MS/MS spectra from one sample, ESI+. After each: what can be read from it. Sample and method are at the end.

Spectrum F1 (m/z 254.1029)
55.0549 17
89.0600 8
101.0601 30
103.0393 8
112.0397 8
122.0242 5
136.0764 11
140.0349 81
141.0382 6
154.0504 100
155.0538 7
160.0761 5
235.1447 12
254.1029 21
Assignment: Composition C12H16NO5+; not identified further. (p = 0.99). Eluted at 65 s.
Annotated peaks: 55.0549 = C4H7+ | 89.0600 = C4H9O2+ | 101.0601 = C5H9O2+ | 103.0393 = C4H7O3+ | 112.0397 = C5H6NO2+ | 122.0242 = C6H4NO2+ | 136.0764 = C8H10NO+ | 140.0349 = C6H6NO3+ | 154.0504 = C7H8NO3+ | 160.0761 = C10H10NO+ (C2H6O4 lost) | 254.1029 = C12H16NO5+ (precursor)

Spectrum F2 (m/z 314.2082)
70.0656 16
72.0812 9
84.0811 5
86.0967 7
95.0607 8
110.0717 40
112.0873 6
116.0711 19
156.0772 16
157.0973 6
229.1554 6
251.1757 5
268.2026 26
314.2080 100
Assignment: Composition C15H28N3O4+; not identified further. Likely class: Carboxylic acids and derivatives. (p = 0.99). Eluted at 66 s.
Annotated peaks: 70.0656 = C4H8N+ | 72.0812 = C4H10N+ | 84.0811 = C5H10N+ | 86.0967 = C5H12N+ | 95.0607 = C5H7N2+ | 110.0717 = C5H8N3+ | 112.0873 = C5H10N3+ | 116.0711 = C5H10NO2+ | 156.0772 = C6H10N3O2+ | 157.0973 = C7H13N2O2+ | 229.1554 = C11H21N2O3+ (C4H7NO lost) | 251.1757 = C14H23N2O2+ (CH5NO2 lost) | 268.2026 = C14H26N3O2+ (CH2O2 lost) | 314.2080 = C15H28N3O4+ (precursor)

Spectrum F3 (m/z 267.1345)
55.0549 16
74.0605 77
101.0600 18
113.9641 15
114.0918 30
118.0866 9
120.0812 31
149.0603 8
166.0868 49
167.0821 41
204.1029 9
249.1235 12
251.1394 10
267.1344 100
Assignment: Best ion formula, uncertain: C13H19N2O4+. Another ion of the same compound would help confirm this. (p = 0.85). Eluted at 67 s.
Annotated peaks: 55.0549 = C4H7+ | 74.0605 = C3H8NO+ | 101.0600 = C5H9O2+ | 114.0918 = C6H12NO+ | 118.0866 = C5H12NO2+ | 120.0812 = C8H10N+ | 149.0603 = C9H9O2+ | 166.0868 = C9H12NO2+ | 167.0821 = C8H11N2O2+ | 204.1029 = C12H14NO2+ (CH5NO2 lost) | 249.1235 = C13H17N2O3+ (H2O lost) | 267.1344 = C13H19N2O4+ (precursor)

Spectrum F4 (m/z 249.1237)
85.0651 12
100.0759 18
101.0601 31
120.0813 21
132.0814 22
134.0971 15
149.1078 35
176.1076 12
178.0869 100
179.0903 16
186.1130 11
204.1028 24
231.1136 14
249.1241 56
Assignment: Best ion formula, uncertain: C13H17N2O3+. (p = 0.78). Eluted at 67 s.
Annotated peaks: 85.0651 = C5H9O+ | 100.0759 = C5H10NO+ | 101.0601 = C5H9O2+ | 120.0813 = C8H10N+ | 132.0814 = C9H10N+ | 134.0971 = C9H12N+ | 149.1078 = C9H13N2+ | 176.1076 = C11H14NO+ (C2H3NO2 lost) | 178.0869 = C10H12NO2+ (C3H5NO lost) | 204.1028 = C12H14NO2+ (CH3NO lost) | 231.1136 = C13H15N2O2+ (H2O lost) | 249.1241 = C13H17N2O3+ (precursor)

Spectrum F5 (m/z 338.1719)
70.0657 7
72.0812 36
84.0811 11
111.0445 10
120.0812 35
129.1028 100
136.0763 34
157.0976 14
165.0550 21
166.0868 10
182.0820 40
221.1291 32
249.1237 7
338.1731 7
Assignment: Likely formula C16H23N3O5 ([M+H]+, ion C16H24N3O5+). (p = 0.99). Eluted at 67 s.
Annotated peaks: 70.0657 = C4H8N+ | 72.0812 = C4H10N+ | 84.0811 = C5H10N+ | 111.0445 = C6H7O2+ | 120.0812 = C8H10N+ | 129.1028 = C6H13N2O+ | 136.0763 = C8H10NO+ | 157.0976 = C7H13N2O2+ | 165.0550 = C9H9O3+ | 166.0868 = C9H12NO2+ | 182.0820 = C9H12NO3+ | 221.1291 = C12H17N2O2+ | 249.1237 = C13H17N2O3+ (C3H7NO2 lost) | 338.1731 = C16H24N3O5+ (precursor)
Structure candidates for C16H23N3O5 [M+H]+, most likely first: Gly-Val-Tyr, CC(C)C(NC(=O)CN)C(=O)NC(Cc1ccc(O)cc1)C(=O)O, p=0.19 | Val-Gly-Tyr, CC(C)C(N)C(=O)NCC(=O)NC(Cc1ccc(O)cc1)C(=O)O, p=0.04 | other, p=0.77

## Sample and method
Organism or sample type: Homo sapiens
Acquired on: Q Exactive
Sample: extract: methanol-water (1:1); method: Q Exactive, C18 reverse phase, positive mode; treatment: vegan diet; material: feces; material form: aqueous
Study: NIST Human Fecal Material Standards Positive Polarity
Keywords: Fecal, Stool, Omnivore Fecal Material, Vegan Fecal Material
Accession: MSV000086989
